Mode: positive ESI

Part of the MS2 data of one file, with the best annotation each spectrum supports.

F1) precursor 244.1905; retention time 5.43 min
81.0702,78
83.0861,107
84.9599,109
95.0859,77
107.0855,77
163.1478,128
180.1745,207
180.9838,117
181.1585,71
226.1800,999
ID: C13H26NO3+; most likely C13H25NO3 as [M+H]+. No structure assigned. (p = 0.95).
Candidates for C13H25NO3 [M+H]+, with the chance of each: 13-amino-13-oxotridecanoic acid, NC(=O)CCCCCCCCCCCC(=O)O (in silico) 0.21 | none of these 0.79
Assigned peaks: 81.0702 = C6H9+ loss of C7H17NO3 | 83.0861 = C6H11+ loss of C7H15NO3 | 95.0859 = C7H11+ loss of C6H15NO3 | 107.0855 = C8H11+ loss of C5H15NO3 | 163.1478 = C12H19+ loss of CH7NO3 | 180.1745 = C12H22N+ loss of CH2O2 + H2O | 181.1585 = C12H21O+ loss of CH5NO2 | 226.1800 = C13H24NO2+ loss of H2O

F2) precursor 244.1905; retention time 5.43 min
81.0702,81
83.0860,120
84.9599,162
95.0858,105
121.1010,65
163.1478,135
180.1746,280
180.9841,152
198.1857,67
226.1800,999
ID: C13H26NO3+; most likely C13H25NO3 as [M+H]+. No structure assigned. Class: Fatty Acyls. (p = 0.94).
Candidates for C13H25NO3 [M+H]+, with the chance of each: 13-amino-13-oxotridecanoic acid, NC(=O)CCCCCCCCCCCC(=O)O (in silico) 0.21 | none of these 0.79
Assigned peaks: 81.0702 = C6H9+ loss of C7H17NO3 | 83.0860 = C6H11+ loss of C7H15NO3 | 95.0858 = C7H11+ loss of C6H15NO3 | 121.1010 = C9H13+ loss of C4H13NO3 | 163.1478 = C12H19+ loss of CH7NO3 | 180.1746 = C12H22N+ loss of CH2O2 + H2O | 198.1857 = C12H24NO+ loss of CH2O2 | 226.1800 = C13H24NO2+ loss of H2O

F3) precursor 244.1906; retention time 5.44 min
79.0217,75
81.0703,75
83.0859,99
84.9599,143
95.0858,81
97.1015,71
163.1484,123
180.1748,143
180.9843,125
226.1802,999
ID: C13H26NO3+; most likely C13H25NO3 as [M+H]+. No structure assigned. (p = 0.94).
Assigned peaks: 81.0703 = C6H9+ loss of C7H17NO3 | 83.0859 = C6H11+ loss of C7H15NO3 | 95.0858 = C7H11+ loss of C6H15NO3 | 97.1015 = C7H13+ loss of C6H13NO3 | 163.1484 = C12H19+ loss of CH7NO3 | 180.1748 = C12H22N+ loss of CH2O2 + H2O | 226.1802 = C13H24NO2+ loss of H2O

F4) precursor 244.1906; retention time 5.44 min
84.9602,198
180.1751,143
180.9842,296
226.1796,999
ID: C13H26NO3+; most likely C13H25NO3 as [M+H]+. No structure assigned. (p = 0.95).
Assigned peaks: 180.1751 = C12H22N+ loss of CH2O2 + H2O | 226.1796 = C13H24NO2+ loss of H2O

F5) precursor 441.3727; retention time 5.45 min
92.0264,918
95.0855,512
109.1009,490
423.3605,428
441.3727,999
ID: Composition C30H49O2+; not identified further. (p = 0.97).
Candidates, with the chance of each: Ganodermadiol, CC(=CCCC(C)C1CCC2(C)C3=CCC4C(C)(CCC(O)C4(C)C)C3=CCC12C)CO as [M+H]+ 0.13 | ocotillone, CC(C)(O)C1CCC(C)(C2CCC3(C)C2CCC2C4(C)CCC(=O)C(C)(C)C4CCC23C)O1 as [M+H-H2O]+ 0.05 | none of these 0.82
Assigned peaks: 92.0264 = C6H4O+• | 95.0855 = C7H11+ | 109.1009 = C8H13+ | 441.3727 = C30H49O2+ (precursor)

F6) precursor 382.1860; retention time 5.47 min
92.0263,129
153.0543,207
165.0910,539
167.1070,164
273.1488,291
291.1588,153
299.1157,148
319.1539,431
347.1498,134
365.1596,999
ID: C19H28NO7+; most likely C19H24O7 as [M+NH4]+. No structure assigned. (p = 0.98).
Assigned peaks: 92.0263 = C6H4O+• | 153.0543 = C8H9O3+ | 165.0910 = C10H13O2+ | 167.1070 = C10H15O2+ | 273.1488 = C17H21O3+ loss of C2H7NO4 | 291.1588 = C17H23O4+ loss of C2H5NO3 | 299.1157 = C17H17NO4+• | 319.1539 = C18H23O5+ loss of CH5NO2 | 347.1498 = C19H23O6+ loss of H2O + NH3 | 365.1596 = C19H25O7+ loss of NH3

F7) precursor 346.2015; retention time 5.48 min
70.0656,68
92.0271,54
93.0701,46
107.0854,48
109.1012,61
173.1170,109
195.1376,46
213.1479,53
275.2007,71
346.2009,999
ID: Ion formula probably C20H28NO4+. (p = 0.51).
Assigned peaks: 70.0656 = C4H8N+ | 93.0701 = C7H9+ | 107.0854 = C8H11+ | 109.1012 = C8H13+ | 173.1170 = C9H17O3+ loss of C11H11NO | 195.1376 = C12H19O2+ loss of C8H9NO2 | 213.1479 = C12H21O3+ loss of C8H7NO | 275.2007 = C18H27O2+ loss of C2HNO2 | 346.2009 = C20H28NO4+ (precursor)

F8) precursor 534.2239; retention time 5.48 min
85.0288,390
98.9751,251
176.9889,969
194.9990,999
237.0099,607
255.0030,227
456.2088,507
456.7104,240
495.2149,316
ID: Not annotated.
